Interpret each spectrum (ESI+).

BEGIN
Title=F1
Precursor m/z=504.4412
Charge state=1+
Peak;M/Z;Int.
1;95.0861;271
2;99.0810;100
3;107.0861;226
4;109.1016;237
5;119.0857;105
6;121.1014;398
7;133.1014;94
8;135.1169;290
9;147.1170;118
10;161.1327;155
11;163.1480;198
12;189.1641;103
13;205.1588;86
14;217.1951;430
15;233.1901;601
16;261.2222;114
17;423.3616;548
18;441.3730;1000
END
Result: Ion C32H58NO3+, likely [M+NH4]+ of C32H54O3; structure open. Estimated probability 0.91. Elutes at 5.2 min.
Peak assignments: 95.0861: C7H11+; 99.0810: C6H11O+; 107.0861: C8H11+; 109.1016: C8H13+; 119.0857: C9H11+; 135.1169: C10H15+; 147.1170: C11H15+; 161.1327: C12H17+; 163.1480: C12H19+; 189.1641: C14H21+; 205.1588: C14H21O+; 217.1951: C16H25+; 233.1901: C16H25O+; 261.2222: C18H29O+; 441.3730: C30H49O2+ (loss of C2H9NO)

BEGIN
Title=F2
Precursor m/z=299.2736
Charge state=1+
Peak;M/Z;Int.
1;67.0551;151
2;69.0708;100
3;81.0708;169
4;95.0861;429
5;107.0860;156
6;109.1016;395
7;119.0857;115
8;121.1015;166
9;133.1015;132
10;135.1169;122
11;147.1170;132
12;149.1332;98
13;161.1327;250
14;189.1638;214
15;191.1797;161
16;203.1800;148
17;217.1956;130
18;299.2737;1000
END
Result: Composition C22H35+; not identified further. Estimated probability 0.98. Elutes at 5.2 min.
Peak assignments: 67.0551: C5H7+; 69.0708: C5H9+; 81.0708: C6H9+; 95.0861: C7H11+; 107.0860: C8H11+; 109.1016: C8H13+; 119.0857: C9H11+; 135.1169: C10H15+; 147.1170: C11H15+; 149.1332: C11H17+; 161.1327: C12H17+; 189.1638: C14H21+; 191.1797: C14H23+; 203.1800: C15H23+ (loss of C7H12); 217.1956: C16H25+ (loss of C6H10); 299.2737: precursor

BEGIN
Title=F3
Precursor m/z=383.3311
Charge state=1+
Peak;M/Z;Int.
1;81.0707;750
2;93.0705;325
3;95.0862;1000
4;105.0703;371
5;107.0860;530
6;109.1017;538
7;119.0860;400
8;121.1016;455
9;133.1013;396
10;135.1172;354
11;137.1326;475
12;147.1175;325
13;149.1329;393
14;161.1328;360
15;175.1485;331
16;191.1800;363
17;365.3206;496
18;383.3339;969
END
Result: Composition C27H43O+; not identified further. Estimated probability 1.00. Elutes at 5.2 min.
Peak assignments: 81.0707: C6H9+; 93.0705: C7H9+; 95.0862: C7H11+; 105.0703: C8H9+; 107.0860: C8H11+; 109.1017: C8H13+; 119.0860: C9H11+; 135.1172: C10H15+; 137.1326: C10H17+; 147.1175: C11H15+; 149.1329: C11H17+; 161.1328: C12H17+; 175.1485: C13H19+; 191.1800: C14H23+; 365.3206: C27H41+ (loss of H2O); 383.3339: precursor

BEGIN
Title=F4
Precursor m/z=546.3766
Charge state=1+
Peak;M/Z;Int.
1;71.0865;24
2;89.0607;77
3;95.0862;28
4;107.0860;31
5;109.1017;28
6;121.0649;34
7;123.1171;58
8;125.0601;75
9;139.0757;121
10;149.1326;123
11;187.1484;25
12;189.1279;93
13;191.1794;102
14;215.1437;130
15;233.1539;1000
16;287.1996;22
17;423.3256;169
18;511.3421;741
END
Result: Ion C32H52NO6+, likely [M+NH4]+ of C32H48O6; structure open. Estimated probability 0.96. Elutes at 5.3 min.
Peak assignments: 123.1171: C9H15+; 125.0601: C7H9O2+; 139.0757: C8H11O2+; 149.1326: C11H17+; 189.1279: C13H17O+; 191.1794: C14H23+; 215.1437: C15H19O+; 233.1539: C15H21O2+; 423.3256: C29H43O2+; 511.3421: C32H47O5+ (loss of H2O + NH3)

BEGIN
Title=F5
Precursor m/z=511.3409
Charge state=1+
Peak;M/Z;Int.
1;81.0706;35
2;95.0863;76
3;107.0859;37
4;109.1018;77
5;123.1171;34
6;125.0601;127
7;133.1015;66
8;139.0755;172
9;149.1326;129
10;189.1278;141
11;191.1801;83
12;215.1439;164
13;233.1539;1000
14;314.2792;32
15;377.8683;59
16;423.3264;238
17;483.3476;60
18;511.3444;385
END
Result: Composition C32H47O5+; not identified further. Estimated probability 0.99. Elutes at 5.3 min.
Peak assignments: 95.0863: C7H11+; 109.1018: C8H13+; 125.0601: C7H9O2+; 139.0755: C8H11O2+; 149.1326: C11H17+; 189.1278: C13H17O+; 191.1801: C14H23+; 215.1439: C15H19O+; 233.1539: C15H21O2+; 423.3264: C29H43O2+ (loss of C3H4O3); 483.3476: C31H47O4+ (loss of CO); 511.3444: precursor

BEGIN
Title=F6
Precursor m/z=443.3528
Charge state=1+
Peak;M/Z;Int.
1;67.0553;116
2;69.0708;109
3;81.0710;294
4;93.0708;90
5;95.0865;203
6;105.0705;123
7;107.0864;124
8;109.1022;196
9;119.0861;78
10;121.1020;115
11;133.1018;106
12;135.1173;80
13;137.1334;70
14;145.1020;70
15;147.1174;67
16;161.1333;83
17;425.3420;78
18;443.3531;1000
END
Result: Composition C29H47O3+; not identified further. Estimated probability 1.00. Elutes at 5.3 min.
Peak assignments: 67.0553: C5H7+; 69.0708: C5H9+; 81.0710: C6H9+; 93.0708: C7H9+; 95.0865: C7H11+; 105.0705: C8H9+; 107.0864: C8H11+; 109.1022: C8H13+; 119.0861: C9H11+; 135.1173: C10H15+; 137.1334: C10H17+; 145.1020: C11H13+; 147.1174: C11H15+; 161.1333: C12H17+; 425.3420: C29H45O2+ (loss of H2O); 443.3531: precursor

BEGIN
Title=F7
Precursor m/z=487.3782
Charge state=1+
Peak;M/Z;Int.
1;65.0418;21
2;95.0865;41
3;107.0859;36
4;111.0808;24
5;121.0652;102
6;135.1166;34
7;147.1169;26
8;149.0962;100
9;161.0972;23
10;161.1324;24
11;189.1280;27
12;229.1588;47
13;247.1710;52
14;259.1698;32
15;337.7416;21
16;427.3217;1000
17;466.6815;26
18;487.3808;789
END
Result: Composition C31H51O4+; not identified further. Estimated probability 0.95. Elutes at 5.4 min.
Peak assignments: 95.0865: C7H11+; 121.0652: C8H9O+; 149.0962: C10H13O+; 229.1588: C16H21O+; 247.1710: C16H23O2+; 427.3217: C28H43O3+ (loss of C3H8O); 487.3808: precursor

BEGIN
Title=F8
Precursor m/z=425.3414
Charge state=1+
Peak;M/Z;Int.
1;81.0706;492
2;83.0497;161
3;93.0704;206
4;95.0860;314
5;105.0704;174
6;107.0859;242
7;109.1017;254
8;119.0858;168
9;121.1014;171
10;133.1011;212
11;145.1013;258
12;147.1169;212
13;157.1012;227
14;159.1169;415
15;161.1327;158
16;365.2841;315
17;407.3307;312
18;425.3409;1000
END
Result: Composition C29H45O2+; not identified further. Estimated probability 1.00. Elutes at 5.5 min.
Peak assignments: 81.0706: C6H9+; 83.0497: C5H7O+; 93.0704: C7H9+; 95.0860: C7H11+; 105.0704: C8H9+; 107.0859: C8H11+; 109.1017: C8H13+; 119.0858: C9H11+; 145.1013: C11H13+; 147.1169: C11H15+; 157.1012: C12H13+; 159.1169: C12H15+; 161.1327: C12H17+; 365.2841: C26H37O+ (loss of C3H8O); 407.3307: C29H43O+ (loss of H2O); 425.3409: precursor

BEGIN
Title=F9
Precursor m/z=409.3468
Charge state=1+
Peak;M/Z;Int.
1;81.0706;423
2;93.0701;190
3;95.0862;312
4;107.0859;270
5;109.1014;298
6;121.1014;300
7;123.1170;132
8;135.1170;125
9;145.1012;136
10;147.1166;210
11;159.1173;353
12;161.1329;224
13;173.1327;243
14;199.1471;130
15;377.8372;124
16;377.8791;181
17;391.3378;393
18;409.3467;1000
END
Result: Composition C29H45O+; not identified further. Estimated probability 1.00. Elutes at 5.5 min.
Peak assignments: 81.0706: C6H9+; 93.0701: C7H9+; 95.0862: C7H11+; 107.0859: C8H11+; 109.1014: C8H13+; 123.1170: C9H15+; 135.1170: C10H15+; 145.1012: C11H13+; 147.1166: C11H15+; 159.1173: C12H15+; 161.1329: C12H17+; 173.1327: C13H17+; 391.3378: C29H43+ (loss of H2O); 409.3467: precursor

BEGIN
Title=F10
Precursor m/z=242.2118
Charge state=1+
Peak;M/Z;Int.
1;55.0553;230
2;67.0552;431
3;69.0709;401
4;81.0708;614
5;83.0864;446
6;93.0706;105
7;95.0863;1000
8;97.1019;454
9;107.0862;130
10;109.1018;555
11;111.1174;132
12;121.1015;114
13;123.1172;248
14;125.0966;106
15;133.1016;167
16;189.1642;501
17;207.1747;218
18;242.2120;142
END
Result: Composition C14H28NO2+; not identified further. Estimated probability 1.00. Elutes at 5.5 min.
Peak assignments: 55.0553: C4H7+; 67.0552: C5H7+; 69.0709: C5H9+; 81.0708: C6H9+; 83.0864: C6H11+; 93.0706: C7H9+; 95.0863: C7H11+; 97.1019: C7H13+; 107.0862: C8H11+; 109.1018: C8H13+; 111.1174: C8H15+; 123.1172: C9H15+; 125.0966: C8H13O+; 189.1642: C14H21+ (loss of 2 H2O + NH3); 207.1747: C14H23O+ (loss of H2O + NH3); 242.2120: precursor

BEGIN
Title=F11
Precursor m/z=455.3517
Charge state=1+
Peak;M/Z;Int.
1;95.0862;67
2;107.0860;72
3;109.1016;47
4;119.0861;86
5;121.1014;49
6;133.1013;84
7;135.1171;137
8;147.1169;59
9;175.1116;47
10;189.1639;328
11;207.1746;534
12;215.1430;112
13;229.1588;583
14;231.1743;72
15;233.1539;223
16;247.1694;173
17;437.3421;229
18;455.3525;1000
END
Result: Composition C30H47O3+; not identified further. Estimated probability 1.00. Elutes at 5.5 min.
Peak assignments: 95.0862: C7H11+; 107.0860: C8H11+; 109.1016: C8H13+; 119.0861: C9H11+; 135.1171: C10H15+; 147.1169: C11H15+; 175.1116: C12H15O+; 189.1639: C14H21+; 207.1746: C14H23O+; 215.1430: C15H19O+; 229.1588: C16H21O+; 231.1743: C16H23O+; 233.1539: C15H21O2+; 247.1694: C16H23O2+; 437.3421: C30H45O2+ (loss of H2O); 455.3525: precursor

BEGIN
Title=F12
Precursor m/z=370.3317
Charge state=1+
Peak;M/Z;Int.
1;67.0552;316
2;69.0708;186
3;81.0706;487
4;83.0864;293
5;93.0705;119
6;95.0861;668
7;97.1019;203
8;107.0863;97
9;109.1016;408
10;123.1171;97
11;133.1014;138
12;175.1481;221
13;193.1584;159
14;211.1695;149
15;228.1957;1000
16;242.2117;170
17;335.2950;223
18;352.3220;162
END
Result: Ion C22H44NO3+, likely [M+H]+ of C22H43NO3; structure open. Estimated probability 0.83. Elutes at 5.6 min.
Peak assignments: 67.0552: C5H7+; 69.0708: C5H9+; 81.0706: C6H9+; 83.0864: C6H11+; 93.0705: C7H9+; 95.0861: C7H11+; 97.1019: C7H13+; 107.0863: C8H11+; 109.1016: C8H13+; 123.1171: C9H15+; 175.1481: C13H19+; 193.1584: C13H21O+; 211.1695: C13H23O2+; 228.1957: C13H26NO2+; 242.2117: C14H28NO2+; 335.2950: C22H39O2+ (loss of H2O + NH3); 352.3220: C22H42NO2+ (loss of H2O)

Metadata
Source: Marsdenia verrucosa
Instrument: Q Exactive
Preparation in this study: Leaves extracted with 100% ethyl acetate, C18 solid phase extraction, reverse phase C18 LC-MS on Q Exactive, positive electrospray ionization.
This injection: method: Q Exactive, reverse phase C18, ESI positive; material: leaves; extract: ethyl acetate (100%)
Project: sdiv ecometabolomics toydataset
